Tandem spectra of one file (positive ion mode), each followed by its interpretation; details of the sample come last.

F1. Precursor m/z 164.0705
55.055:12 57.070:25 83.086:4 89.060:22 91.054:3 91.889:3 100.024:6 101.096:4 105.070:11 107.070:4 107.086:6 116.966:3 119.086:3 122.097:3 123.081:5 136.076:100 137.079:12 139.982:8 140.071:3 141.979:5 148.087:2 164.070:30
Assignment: Assigned ions: 136.076 C8H10NO+, 105.070 C8H9+, 55.055 C4H7+. Ion formula C9H10NO2+; adduct and structure open. (p = 1.00). tR 174 s.
Possible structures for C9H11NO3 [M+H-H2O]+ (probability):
Tyrosine, NC(Cc1ccc(O)cc1)C(=O)O, p=0.15
something else, p=0.85

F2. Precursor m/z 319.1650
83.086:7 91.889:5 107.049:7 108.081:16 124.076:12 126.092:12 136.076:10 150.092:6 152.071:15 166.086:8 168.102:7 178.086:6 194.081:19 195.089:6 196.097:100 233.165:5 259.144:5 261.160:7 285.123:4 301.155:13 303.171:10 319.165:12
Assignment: Assigned ions: 301.155 C17H21N2O3+, 196.097 C10H14NO3+, 194.081 C10H12NO3+, 152.071 C8H10NO2+, 126.092 C7H12NO+, 108.081 C7H10N+. Likely formula C17H22N2O4 ([M+H]+, ion C17H23N2O4+). (p = 0.77). tR 175 s.

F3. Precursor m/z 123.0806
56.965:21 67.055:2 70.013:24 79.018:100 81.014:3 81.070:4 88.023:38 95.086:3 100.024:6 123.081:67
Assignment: Likely formula C8H10O ([M+H]+, ion C8H11O+). (p = 0.99). tR 176 s.

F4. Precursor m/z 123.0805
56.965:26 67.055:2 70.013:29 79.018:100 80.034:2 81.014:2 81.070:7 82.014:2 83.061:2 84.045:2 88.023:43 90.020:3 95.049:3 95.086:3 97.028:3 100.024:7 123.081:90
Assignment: Peaks explained: 81.070 C6H9+, 79.018 C5H3O+. Likely formula C8H10O ([M+H]+, ion C8H11O+). (p = 0.99). tR 190 s.

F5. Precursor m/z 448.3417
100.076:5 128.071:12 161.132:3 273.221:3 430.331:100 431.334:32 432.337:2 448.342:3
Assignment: Main product ions: 430.331 C27H44NO3+, 128.071 C6H10NO2+. Ion formula C27H46NO4+; adduct and structure open. (p = 1.00). tR 198 s.

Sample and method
Organism: Homo sapiens
Instrument: Q Exactive
Study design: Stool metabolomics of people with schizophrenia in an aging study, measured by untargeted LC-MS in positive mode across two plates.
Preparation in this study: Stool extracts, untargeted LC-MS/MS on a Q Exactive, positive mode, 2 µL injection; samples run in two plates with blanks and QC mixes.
Clinical group: schizophrenia
Material: stool
Method: positive mode, Q Exactive
Title: Schizophrenia and aging study
Keywords: Metabolomics, Stool, LC/MS
